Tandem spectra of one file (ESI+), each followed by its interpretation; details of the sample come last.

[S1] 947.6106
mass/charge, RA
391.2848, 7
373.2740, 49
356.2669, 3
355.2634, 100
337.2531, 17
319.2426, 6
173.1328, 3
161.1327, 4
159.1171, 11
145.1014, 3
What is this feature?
Unassigned. RT 12.5 min.

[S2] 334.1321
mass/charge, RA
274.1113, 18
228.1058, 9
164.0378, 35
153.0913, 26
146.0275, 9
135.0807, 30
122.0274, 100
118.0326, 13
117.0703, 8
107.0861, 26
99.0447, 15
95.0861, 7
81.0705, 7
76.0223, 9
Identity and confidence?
Ion C14H24NO6S+, likely [M+H]+ of C14H23NO6S; structure open. Class: Carboxylic acids and derivatives. (p = 0.95). RT 12.5 min.
Chance of each structure for C14H23NO6S [M+H]+: CC(=O)NC(CSC1CC(=O)OC1CCCCCO)C(=O)O, p=0.08 | CCCCC(O)C1OC(=O)CC1SCC(NC(C)=O)C(=O)O (in silico), p=0.03 | none of these, p=0.89
Fragment ions: 274.1113 = C12H20NO4S+ loss of C2H4O2 | 228.1058 = C11H18NO2S+ | 164.0378 = C5H10NO3S+ | 153.0913 = C9H13O2+ | 146.0275 = C5H8NO2S+ | 135.0807 = C9H11O+ | 122.0274 = C3H8NO2S+ | 118.0326 = C4H8NOS+ | 117.0703 = C9H9+ | 107.0861 = C8H11+ | 99.0447 = C5H7O2+ | 95.0861 = C7H11+ | 81.0705 = C6H9+ | 76.0223 = C2H6NS+

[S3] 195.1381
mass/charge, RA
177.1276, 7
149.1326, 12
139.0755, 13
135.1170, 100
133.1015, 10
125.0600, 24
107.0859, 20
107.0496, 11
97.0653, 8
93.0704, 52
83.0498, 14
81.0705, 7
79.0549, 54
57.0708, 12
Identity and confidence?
Composition C12H19O2+; not identified further. (p = 1.00). RT 12.5 min.
Fragment ions: 177.1276 = C12H17O+ loss of H2O | 149.1326 = C11H17+ loss of CH2O2 | 139.0755 = C8H11O2+ loss of C4H8 | 135.1170 = C10H15+ loss of C2H4O2 | 133.1015 = C10H13+ loss of C2H6O2 | 125.0600 = C7H9O2+ loss of C5H10 | 107.0859 = C8H11+ loss of C4H8O2 | 107.0496 = C7H7O+ loss of C5H12O | 97.0653 = C6H9O+ loss of C6H10O | 93.0704 = C7H9+ | 83.0498 = C5H7O+ | 81.0705 = C6H9+ | 79.0549 = C6H7+ | 57.0708 = C4H9+

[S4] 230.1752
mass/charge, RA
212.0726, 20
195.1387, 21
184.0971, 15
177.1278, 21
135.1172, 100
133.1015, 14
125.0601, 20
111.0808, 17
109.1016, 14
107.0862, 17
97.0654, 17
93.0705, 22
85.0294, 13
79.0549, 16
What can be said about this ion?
Ion C12H24NO3+, likely [M+NH4]+ of C12H20O3; structure open. (p = 0.97). RT 12.5 min.
Chance of each structure for C12H20O3 [M+NH4]+: Dihydrojasmonic Acid, CCCCCC1C(=O)CCC1CC(=O)O, p=0.32 | none of these, p=0.68
Fragment ions: 195.1387 = C12H19O2+ loss of H2O + NH3 | 177.1278 = C12H17O+ loss of 2 H2O + NH3 | 135.1172 = C10H15+ loss of C2H9NO3 | 133.1015 = C10H13+ loss of C2H11NO3 | 125.0601 = C7H9O2+ | 111.0808 = C7H11O+ | 109.1016 = C8H13+ | 107.0862 = C8H11+ | 97.0654 = C6H9O+ | 93.0705 = C7H9+ | 85.0294 = C4H5O2+ | 79.0549 = C6H7+

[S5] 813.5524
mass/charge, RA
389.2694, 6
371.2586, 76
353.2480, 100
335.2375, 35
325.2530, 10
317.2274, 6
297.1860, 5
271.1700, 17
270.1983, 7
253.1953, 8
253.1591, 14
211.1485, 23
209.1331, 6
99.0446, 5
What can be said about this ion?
Composition C48H77O10+; not identified further. Class: Steroids and steroid derivatives. (p = 1.00). RT 12.5 min.
Chance of each structure for C24H38O5 [2M+H]+: 3-alpha-7-beta-12-keto, CC(CCC(=O)O)C1CCC2C3C(O)CC4CC(O)CCC4(C)C3CC(=O)C12C, p=0.30 | none of these, p=0.70
Fragment ions: 389.2694 = C24H37O4+ | 371.2586 = C24H35O3+ | 353.2480 = C24H33O2+ | 335.2375 = C24H31O+ | 325.2530 = C23H33O+ | 317.2274 = C24H29+ | 297.1860 = C20H25O2+ | 271.1700 = C18H23O2+ | 253.1953 = C19H25+ | 253.1591 = C18H21O+ | 211.1485 = C16H19+ | 209.1331 = C16H17+ | 99.0446 = C5H7O2+

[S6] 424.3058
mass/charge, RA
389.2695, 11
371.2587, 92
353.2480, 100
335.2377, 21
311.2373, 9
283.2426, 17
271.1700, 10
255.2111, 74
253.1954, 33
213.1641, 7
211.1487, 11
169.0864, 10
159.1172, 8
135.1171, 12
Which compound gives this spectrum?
Composition C24H42NO5+; not identified further. Class: Steroids and steroid derivatives. (p = 0.97). RT 12.5 min.
Fragment ions: 389.2695 = C24H37O4+ loss of H2O + NH3 | 371.2587 = C24H35O3+ loss of 2 H2O + NH3 | 353.2480 = C24H33O2+ loss of H9NO3 | 335.2377 = C24H31O+ loss of H11NO4 | 311.2373 = C22H31O+ | 283.2426 = C21H31+ | 213.1641 = C16H21+ | 211.1487 = C16H19+ | 169.0864 = C9H13O3+ | 159.1172 = C12H15+ | 135.1171 = C10H15+

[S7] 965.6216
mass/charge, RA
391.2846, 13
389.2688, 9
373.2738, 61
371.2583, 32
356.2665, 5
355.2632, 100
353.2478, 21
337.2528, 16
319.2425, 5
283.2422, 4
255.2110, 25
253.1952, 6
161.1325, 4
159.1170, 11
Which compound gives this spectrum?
No confident match or formula. RT 12.5 min.

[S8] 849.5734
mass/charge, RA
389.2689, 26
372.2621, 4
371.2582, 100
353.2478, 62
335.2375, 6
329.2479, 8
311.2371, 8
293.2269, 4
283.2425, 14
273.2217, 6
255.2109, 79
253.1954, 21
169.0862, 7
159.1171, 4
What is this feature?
Composition C48H81O12+; not identified further. Class: Steroids and steroid derivatives. (p = 0.99). RT 12.5 min.
Fragment ions: 389.2689 = C24H37O4+ | 371.2582 = C24H35O3+ | 353.2478 = C24H33O2+ | 335.2375 = C24H31O+ | 329.2479 = C22H33O2+ | 311.2371 = C22H31O+ | 293.2269 = C22H29+ | 283.2425 = C21H31+ | 273.2217 = C19H29O+ | 255.2109 = C19H27+ | 253.1954 = C19H25+ | 169.0862 = C9H13O3+

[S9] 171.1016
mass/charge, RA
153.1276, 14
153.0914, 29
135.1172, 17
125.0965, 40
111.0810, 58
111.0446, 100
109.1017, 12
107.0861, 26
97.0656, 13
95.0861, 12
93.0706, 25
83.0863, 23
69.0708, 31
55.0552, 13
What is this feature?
Composition C9H15O3+; not identified further. (p = 1.00). RT 12.5 min.
Fragment ions: 153.0914 = C9H13O2+ loss of H2O | 125.0965 = C8H13O+ loss of CH2O2 | 111.0810 = C7H11O+ loss of C2H4O2 | 111.0446 = C6H7O2+ loss of C3H8O | 109.1017 = C8H13+ loss of CH2O3 | 107.0861 = C8H11+ loss of CH2O2 + H2O | 97.0656 = C6H9O+ loss of C3H6O2 | 95.0861 = C7H11+ loss of C2H4O3 | 93.0706 = C7H9+ loss of C2H6O3 | 83.0863 = C6H11+ loss of C3H4O3 | 69.0708 = C5H9+ | 55.0552 = C4H7+

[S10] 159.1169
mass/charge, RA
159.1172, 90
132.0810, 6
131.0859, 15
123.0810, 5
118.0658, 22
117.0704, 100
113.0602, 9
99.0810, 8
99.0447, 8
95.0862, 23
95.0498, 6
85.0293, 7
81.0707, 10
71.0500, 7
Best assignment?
Composition C12H15+; not identified further. (p = 0.97). RT 12.5 min.
Fragment ions: 159.1172 = precursor | 131.0859 = C10H11+ loss of C2H4 | 117.0704 = C9H9+ loss of C3H6 | 95.0862 = C7H11+ loss of C5H4 | 81.0707 = C6H9+ loss of C6H6

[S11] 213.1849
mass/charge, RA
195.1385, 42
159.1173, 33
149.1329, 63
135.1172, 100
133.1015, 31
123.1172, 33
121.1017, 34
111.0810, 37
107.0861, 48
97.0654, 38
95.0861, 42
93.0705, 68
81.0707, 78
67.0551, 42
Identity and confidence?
Ion C13H25O2+, likely [M+H]+ of C13H24O2; structure open. (p = 0.95). RT 12.5 min.
Fragment ions: 149.1329 = C11H17+ loss of C2H8O2 | 135.1172 = C10H15+ loss of C3H10O2 | 133.1015 = C10H13+ loss of C3H12O2 | 123.1172 = C9H15+ loss of C4H10O2 | 111.0810 = C7H11O+ | 107.0861 = C8H11+ | 97.0654 = C6H9O+ | 95.0861 = C7H11+ | 93.0705 = C7H9+ | 81.0707 = C6H9+ | 67.0551 = C5H7+

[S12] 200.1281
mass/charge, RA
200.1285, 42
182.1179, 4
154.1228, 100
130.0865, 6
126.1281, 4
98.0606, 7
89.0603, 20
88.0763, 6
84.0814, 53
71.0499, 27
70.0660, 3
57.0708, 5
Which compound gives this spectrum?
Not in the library, but it fragments like Lys-C4:0 (CCCC(=O)NC(CCCCN)C(=O)O) offset by -17.0265 = -H3N. That gives C10H18NO3+. The scaffold is a hypothesis. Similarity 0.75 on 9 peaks. RT 12.6 min.
Fragment ions: 200.1285 = precursor | 182.1179 = C10H16NO2+ loss of H2O | 154.1228 = C9H16NO+ loss of CH2O2 | 130.0865 = C6H12NO2+ loss of C4H6O | 98.0606 = C5H8NO+ | 88.0763 = C4H10NO+ | 84.0814 = C5H10N+ | 71.0499 = C4H7O+ | 70.0660 = C4H8N+

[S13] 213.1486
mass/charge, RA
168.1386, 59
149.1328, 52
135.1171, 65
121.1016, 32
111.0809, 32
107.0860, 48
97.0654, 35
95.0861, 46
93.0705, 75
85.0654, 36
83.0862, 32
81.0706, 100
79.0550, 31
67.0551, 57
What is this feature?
Level 4: C12H21O3+. RT 12.6 min.
Fragment ions: 149.1328 = C11H17+ loss of CH2O2 + H2O | 135.1171 = C10H15+ loss of C2H6O3 | 121.1016 = C9H13+ loss of C3H8O3 | 111.0809 = C7H11O+ | 107.0860 = C8H11+ | 97.0654 = C6H9O+ | 95.0861 = C7H11+ | 93.0705 = C7H9+ | 85.0654 = C5H9O+ | 83.0862 = C6H11+ | 81.0706 = C6H9+ | 79.0550 = C6H7+ | 67.0551 = C5H7+

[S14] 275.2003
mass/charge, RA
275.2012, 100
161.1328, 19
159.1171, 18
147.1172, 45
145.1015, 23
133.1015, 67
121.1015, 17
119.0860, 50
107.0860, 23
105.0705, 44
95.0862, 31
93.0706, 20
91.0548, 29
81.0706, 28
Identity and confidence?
Composition C18H27O2+; not identified further. Class: Fatty Acyls. (p = 1.00). RT 12.6 min.
Fragment ions: 275.2012 = precursor | 161.1328 = C12H17+ | 159.1171 = C12H15+ | 147.1172 = C11H15+ | 145.1015 = C11H13+ | 133.1015 = C10H13+ | 121.1015 = C9H13+ | 119.0860 = C9H11+ | 107.0860 = C8H11+ | 105.0705 = C8H9+ | 95.0862 = C7H11+ | 93.0706 = C7H9+ | 91.0548 = C7H7+ | 81.0706 = C6H9+

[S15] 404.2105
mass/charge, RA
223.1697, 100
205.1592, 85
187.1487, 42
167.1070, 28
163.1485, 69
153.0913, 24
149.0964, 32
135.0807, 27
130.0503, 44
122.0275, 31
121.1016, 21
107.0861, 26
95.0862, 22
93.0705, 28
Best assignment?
Ion C19H34NO6S+, likely [M+H]+ of C19H33NO6S; structure open. Class: Carboxylic acids and derivatives. (p = 0.98). RT 12.6 min.
Fragment ions: 223.1697 = C14H23O2+ | 205.1592 = C14H21O+ | 187.1487 = C14H19+ | 167.1070 = C10H15O2+ | 163.1485 = C12H19+ | 153.0913 = C9H13O2+ | 149.0964 = C10H13O+ | 135.0807 = C9H11O+ | 130.0503 = C5H8NO3+ | 122.0275 = C3H8NO2S+ | 121.1016 = C9H13+ | 107.0861 = C8H11+ | 95.0862 = C7H11+ | 93.0705 = C7H9+

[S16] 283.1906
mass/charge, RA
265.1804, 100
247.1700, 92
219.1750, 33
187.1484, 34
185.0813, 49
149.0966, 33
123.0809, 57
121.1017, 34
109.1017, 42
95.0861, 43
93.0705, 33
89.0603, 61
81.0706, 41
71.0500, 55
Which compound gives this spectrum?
Ion C16H27O4+, likely [M+H]+ of C16H26O4; structure open. (p = 0.94). RT 12.6 min.
Fragment ions: 265.1804 = C16H25O3+ loss of H2O | 247.1700 = C16H23O2+ loss of 2 H2O | 219.1750 = C15H23O+ loss of CH2O2 + H2O | 187.1484 = C14H19+ loss of C2H8O4 | 185.0813 = C9H13O4+ loss of C7H14 | 149.0966 = C10H13O+ | 123.0809 = C8H11O+ | 121.1017 = C9H13+ | 109.1017 = C8H13+ | 95.0861 = C7H11+ | 93.0705 = C7H9+ | 81.0706 = C6H9+ | 71.0500 = C4H7O+

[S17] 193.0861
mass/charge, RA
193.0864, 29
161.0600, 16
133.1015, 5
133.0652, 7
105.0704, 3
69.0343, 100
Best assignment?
Composition C11H13O3+; not identified further. (p = 1.00). RT 12.6 min.
Fragment ions: 193.0864 = precursor | 161.0600 = C10H9O2+ loss of CH4O | 133.0652 = C9H9O+ loss of C2H4O2 | 69.0343 = C4H5O+

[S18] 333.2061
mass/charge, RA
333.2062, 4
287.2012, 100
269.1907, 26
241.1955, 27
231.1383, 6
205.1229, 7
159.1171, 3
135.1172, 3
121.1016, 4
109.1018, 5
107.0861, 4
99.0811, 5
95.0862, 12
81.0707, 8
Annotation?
Ion C20H29O4+, likely [M+H]+ of C20H28O4; structure open. (p = 0.79). RT 12.6 min.
Chance of each structure for C20H28O4 [M+H]+: Gibberellin A12, C=C1CC23CC1CCC2C1(C)CCCC(C)(C(=O)O)C1C3C(=O)O, p=0.09 | pinusolidic acid, C=C1CCC2C(C)(C(=O)O)CCCC2(C)C1CCC1=CCOC1=O, p=0.03 | none of these, p=0.88
Fragment ions: 333.2062 = precursor | 287.2012 = C19H27O2+ loss of CH2O2 | 269.1907 = C19H25O+ loss of CH2O2 + H2O | 241.1955 = C18H25+ loss of C2H4O4 | 231.1383 = C15H19O2+ | 205.1229 = C13H17O2+ | 109.1018 = C8H13+ | 99.0811 = C6H11O+ | 95.0862 = C7H11+ | 81.0707 = C6H9+

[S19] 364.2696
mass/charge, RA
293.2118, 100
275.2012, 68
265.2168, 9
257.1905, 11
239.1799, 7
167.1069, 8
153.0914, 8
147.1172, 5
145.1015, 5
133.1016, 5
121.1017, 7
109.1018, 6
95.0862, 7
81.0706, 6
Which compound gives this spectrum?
Ion C18H38NO6+, likely [M+NH4]+ of C18H34O6; structure open. (p = 0.99). RT 12.6 min.
Chance of each structure for C18H34O6 [M+NH4]+: Phloionic acid, O=C(O)CCCCCCCC(O)C(O)CCCCCCCC(=O)O, p=0.30 | none of these, p=0.70
Fragment ions: 293.2118 = C18H29O3+ loss of H9NO3 | 275.2012 = C18H27O2+ loss of H11NO4 | 265.2168 = C17H29O2+ loss of CH9NO4 | 167.1069 = C10H15O2+ | 153.0914 = C9H13O2+ | 147.1172 = C11H15+ | 145.1015 = C11H13+ | 133.1016 = C10H13+ | 121.1017 = C9H13+ | 109.1018 = C8H13+ | 95.0862 = C7H11+ | 81.0706 = C6H9+

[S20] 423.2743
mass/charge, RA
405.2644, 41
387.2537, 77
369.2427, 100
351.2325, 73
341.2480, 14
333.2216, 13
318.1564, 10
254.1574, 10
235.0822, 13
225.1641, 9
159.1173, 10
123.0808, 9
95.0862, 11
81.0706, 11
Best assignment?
Ion C24H39O6+, likely [M+H]+ of C24H38O6; structure open. (p = 0.92). RT 12.6 min.
Fragment ions: 405.2644 = C24H37O5+ loss of H2O | 387.2537 = C24H35O4+ loss of 2 H2O | 369.2427 = C24H33O3+ loss of 3 H2O | 351.2325 = C24H31O2+ loss of H8O4 | 341.2480 = C23H33O2+ loss of CH6O4 | 333.2216 = C24H29O+ loss of H10O5 | 225.1641 = C17H21+ | 159.1173 = C12H15+ | 123.0808 = C8H11O+ | 95.0862 = C7H11+ | 81.0706 = C6H9+

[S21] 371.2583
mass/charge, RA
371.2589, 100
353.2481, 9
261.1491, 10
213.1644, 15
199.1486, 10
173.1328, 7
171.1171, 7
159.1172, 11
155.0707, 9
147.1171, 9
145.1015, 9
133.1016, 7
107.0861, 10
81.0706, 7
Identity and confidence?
Composition C24H35O3+; not identified further. May be an in-source fragment. (p = 1.00). RT 12.6 min.
Fragment ions: 371.2589 = precursor | 353.2481 = C24H33O2+ loss of H2O | 261.1491 = C16H21O3+ | 213.1644 = C16H21+ | 199.1486 = C15H19+ | 173.1328 = C13H17+ | 171.1171 = C13H15+ | 159.1172 = C12H15+ | 155.0707 = C8H11O3+ | 147.1171 = C11H15+ | 145.1015 = C11H13+ | 133.1016 = C10H13+ | 107.0861 = C8H11+ | 81.0706 = C6H9+

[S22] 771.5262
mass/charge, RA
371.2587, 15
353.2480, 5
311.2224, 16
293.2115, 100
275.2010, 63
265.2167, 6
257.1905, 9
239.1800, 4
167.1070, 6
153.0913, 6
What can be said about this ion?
Not annotated. RT 12.6 min.

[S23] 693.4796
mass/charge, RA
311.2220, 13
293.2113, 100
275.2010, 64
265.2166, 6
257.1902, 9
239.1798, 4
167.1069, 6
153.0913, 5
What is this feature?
Composition C36H69O12+; not identified further. Class: Fatty Acyls. (p = 0.93). RT 12.6 min.
Chance of each structure for C18H34O6 [2M+H]+: Phloionic acid, O=C(O)CCCCCCCC(O)C(O)CCCCCCCC(=O)O, p=0.20 | none of these, p=0.80
Fragment ions: 311.2220 = C18H31O4+ | 293.2113 = C18H29O3+ | 275.2010 = C18H27O2+ | 265.2166 = C17H29O2+ | 257.1902 = C18H25O+ | 167.1069 = C10H15O2+ | 153.0913 = C9H13O2+

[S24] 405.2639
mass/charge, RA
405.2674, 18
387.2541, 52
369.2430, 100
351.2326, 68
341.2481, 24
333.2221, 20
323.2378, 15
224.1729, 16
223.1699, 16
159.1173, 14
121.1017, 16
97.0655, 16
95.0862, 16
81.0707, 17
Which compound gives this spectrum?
Composition C24H37O5+; not identified further. Class: Steroids and steroid derivatives. (p = 1.00). RT 12.6 min.
Fragment ions: 405.2674 = precursor | 387.2541 = C24H35O4+ loss of H2O | 369.2430 = C24H33O3+ loss of 2 H2O | 351.2326 = C24H31O2+ loss of 3 H2O | 341.2481 = C23H33O2+ loss of CH2O2 + H2O | 333.2221 = C24H29O+ loss of H8O4 | 323.2378 = C23H31O+ loss of CH6O4 | 223.1699 = C14H23O2+ | 159.1173 = C12H15+ | 121.1017 = C9H13+ | 97.0655 = C6H9O+ | 95.0862 = C7H11+ | 81.0707 = C6H9+

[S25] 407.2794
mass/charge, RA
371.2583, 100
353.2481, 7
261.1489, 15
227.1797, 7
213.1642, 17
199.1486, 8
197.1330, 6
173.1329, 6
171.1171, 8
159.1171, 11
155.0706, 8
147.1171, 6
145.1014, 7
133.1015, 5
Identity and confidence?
Level 3: related to the [M+H-H2O]+ ion of cholic acid, CC(CCC(=O)O)C1CCC2C3C(O)CC4CC(O)CCC4(C)C3CC(O)C12C, with +O (+15.9949 Da). That gives C24H39O5+. Most simply an extra oxygen (hydroxylated or oxidized form), position undetermined. The scaffold is a hypothesis. RT 12.6 min.
Fragment ions: 371.2583 = C24H35O3+ loss of 2 H2O | 353.2481 = C24H33O2+ loss of 3 H2O | 261.1489 = C16H21O3+ | 227.1797 = C17H23+ | 213.1642 = C16H21+ | 199.1486 = C15H19+ | 173.1329 = C13H17+ | 171.1171 = C13H15+ | 159.1171 = C12H15+ | 147.1171 = C11H15+ | 145.1014 = C11H13+ | 133.1015 = C10H13+

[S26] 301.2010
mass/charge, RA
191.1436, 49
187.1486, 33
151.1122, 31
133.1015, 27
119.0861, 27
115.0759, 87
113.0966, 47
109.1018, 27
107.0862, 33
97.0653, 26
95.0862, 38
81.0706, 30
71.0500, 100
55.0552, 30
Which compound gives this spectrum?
Ion C16H29O5+, likely [M+H]+ of C16H28O5; structure open. (p = 0.92). RT 12.6 min.
Fragment ions: 191.1436 = C13H19O+ | 187.1486 = C14H19+ | 151.1122 = C10H15O+ | 133.1015 = C10H13+ | 119.0861 = C9H11+ | 115.0759 = C6H11O2+ | 113.0966 = C7H13O+ | 109.1018 = C8H13+ | 107.0862 = C8H11+ | 97.0653 = C6H9O+ | 95.0862 = C7H11+ | 81.0706 = C6H9+ | 71.0500 = C4H7O+ | 55.0552 = C4H7+

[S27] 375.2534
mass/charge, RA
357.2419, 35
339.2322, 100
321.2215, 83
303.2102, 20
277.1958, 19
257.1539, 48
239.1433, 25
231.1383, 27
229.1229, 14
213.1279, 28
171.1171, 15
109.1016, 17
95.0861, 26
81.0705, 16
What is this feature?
Composition C23H35O4+; not identified further. (p = 1.00). RT 12.6 min.
Chance of each structure: CC(CC(=O)O)C1CCC2C3C(=O)CC4CC(O)CCC4(C)C3CC(O)C12C as [M+H-H2O]+, p=0.40 | CC12CCC(O)CC1CCC1C2CC(O)C2(C)C(C3=CC(=O)OC3)CCC12 as [M+H]+, p=0.07 | Digitoxigenin, CC12CCC(O)CC1CCC1C2CCC2(C)C(C3=CC(=O)OC3)CCC12O as [M+H]+, p=0.04 | CC12CCC(O)CC1CC(=O)C1C2CC(O)C2(C)C(CCCC(=O)O)CCC12 as [M+H-H2O]+, p=0.03 | none of these, p=0.46
Fragment ions: 357.2419 = C23H33O3+ loss of H2O | 339.2322 = C23H31O2+ loss of 2 H2O | 321.2215 = C23H29O+ loss of 3 H2O | 303.2102 = C23H27+ loss of H8O4 | 277.1958 = C21H25+ loss of C2H10O4 | 257.1539 = C17H21O2+ | 231.1383 = C15H19O2+ | 229.1229 = C15H17O2+ | 213.1279 = C15H17O+ | 171.1171 = C13H15+ | 109.1016 = C8H13+ | 95.0861 = C7H11+ | 81.0705 = C6H9+

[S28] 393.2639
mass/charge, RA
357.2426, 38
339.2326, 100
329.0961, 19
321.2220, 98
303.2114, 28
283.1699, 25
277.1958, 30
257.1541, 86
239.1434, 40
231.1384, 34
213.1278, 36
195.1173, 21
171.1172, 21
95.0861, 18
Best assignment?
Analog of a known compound (CC(C=CC(=O)O)C1CCC2C3C(O)C(O)C4CC(O)CCC4(C)C3CCC12C); mass difference -14.0157, -CH2. So [M+H]+ of C23H36O5. Probably one CH2 fewer (demethylated form or lower homolog); the site is not known. The scaffold is a hypothesis. RT 12.6 min.
Fragment ions: 357.2426 = C23H33O3+ loss of 2 H2O | 339.2326 = C23H31O2+ loss of 3 H2O | 321.2220 = C23H29O+ loss of H8O4 | 303.2114 = C23H27+ loss of H10O5 | 277.1958 = C21H25+ | 231.1384 = C15H19O2+ | 213.1278 = C15H17O+ | 195.1173 = C15H15+ | 171.1172 = C13H15+

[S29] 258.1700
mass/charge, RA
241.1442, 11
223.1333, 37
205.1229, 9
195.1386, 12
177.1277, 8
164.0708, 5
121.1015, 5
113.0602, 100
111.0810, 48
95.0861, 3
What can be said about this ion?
Composition C13H24NO4+; not identified further. Class: Lactones. (p = 1.00). RT 12.7 min.
Fragment ions: 241.1442 = C13H21O4+ loss of NH3 | 223.1333 = C13H19O3+ loss of H2O + NH3 | 205.1229 = C13H17O2+ loss of 2 H2O + NH3 | 195.1386 = C12H19O2+ loss of CH5NO2 | 177.1277 = C12H17O+ loss of CH7NO3 | 121.1015 = C9H13+ | 113.0602 = C6H9O2+ | 111.0810 = C7H11O+

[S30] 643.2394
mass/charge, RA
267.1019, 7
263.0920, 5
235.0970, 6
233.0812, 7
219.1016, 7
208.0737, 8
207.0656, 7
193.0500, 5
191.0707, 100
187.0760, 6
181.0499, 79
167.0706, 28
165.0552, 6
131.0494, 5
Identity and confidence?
[M+H]+ of HDPP-syringaresinol (C33H38O13); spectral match. COc1cc(C(=O)C(CO)Oc2c(OC)cc(C3OCC4C(c5cc(OC)c(O)c(OC)c5)OCC34)cc2OC)cc(OC)c1O. RT 12.7 min.
Fragment ions: 267.1019 = C17H15O3+ | 263.0920 = C14H15O5+ | 235.0970 = C13H15O4+ | 233.0812 = C13H13O4+ | 219.1016 = C13H15O3+ | 207.0656 = C11H11O4+ | 191.0707 = C11H11O3+ | 187.0760 = C12H11O2+ | 181.0499 = C9H9O4+ from *C(=O)c1cc(OC)c(O)c(OC)c1 | 167.0706 = C9H11O3+ | 165.0552 = C9H9O3+ | 131.0494 = C9H7O+

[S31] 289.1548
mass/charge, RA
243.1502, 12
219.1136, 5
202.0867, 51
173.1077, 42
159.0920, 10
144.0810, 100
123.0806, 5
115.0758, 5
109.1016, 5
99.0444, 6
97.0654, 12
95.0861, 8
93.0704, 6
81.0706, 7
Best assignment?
Ion C16H21N2O3+, likely [M+H]+ of C16H20N2O3; structure open. (p = 0.92). RT 12.7 min.
Fragment ions: 243.1502 = C15H19N2O+ loss of CH2O2 | 219.1136 = C12H15N2O2+ loss of C4H6O | 202.0867 = C12H12NO2+ loss of C4H9NO | 173.1077 = C11H13N2+ | 159.0920 = C10H11N2+ | 144.0810 = C10H10N+ | 123.0806 = C8H11O+ | 115.0758 = C6H11O2+ | 109.1016 = C8H13+ | 99.0444 = C5H7O2+ | 97.0654 = C6H9O+ | 95.0861 = C7H11+ | 93.0704 = C7H9+ | 81.0706 = C6H9+

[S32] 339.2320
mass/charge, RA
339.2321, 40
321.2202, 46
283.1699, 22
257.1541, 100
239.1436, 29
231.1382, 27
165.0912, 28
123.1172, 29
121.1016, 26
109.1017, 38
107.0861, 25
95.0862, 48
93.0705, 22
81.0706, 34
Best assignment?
Composition C23H31O2+; not identified further. (p = 0.95) May be an in-source fragment of S27. RT 12.7 min.
Fragment ions: 339.2321 = precursor | 283.1699 = C19H23O2+ loss of C4H8 | 257.1541 = C17H21O2+ loss of C6H10 | 239.1436 = C17H19O+ | 231.1382 = C15H19O2+ | 165.0912 = C10H13O2+ | 123.1172 = C9H15+ | 121.1016 = C9H13+ | 109.1017 = C8H13+ | 107.0861 = C8H11+ | 95.0862 = C7H11+ | 93.0705 = C7H9+ | 81.0706 = C6H9+

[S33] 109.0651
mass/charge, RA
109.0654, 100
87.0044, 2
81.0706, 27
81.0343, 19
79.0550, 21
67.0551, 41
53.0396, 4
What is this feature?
Composition C7H9O+; not identified further. (p = 1.00). RT 12.7 min.
Fragment ions: 109.0654 = precursor | 81.0706 = C6H9+ loss of CO | 81.0343 = C5H5O+ loss of C2H4 | 79.0550 = C6H7+ loss of CH2O | 67.0551 = C5H7+ loss of C2H2O | 53.0396 = C4H5+ loss of C3H4O

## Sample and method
Source: Mus musculus
Instrument: Q-Exactive
Study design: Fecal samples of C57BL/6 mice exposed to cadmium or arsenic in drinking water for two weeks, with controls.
Strain: C57BL/6
Method: nanoLC Q-Exactive positive DDA
Time: 2 weeks exposure
Material: feces
Medium: drinking water
Dataset: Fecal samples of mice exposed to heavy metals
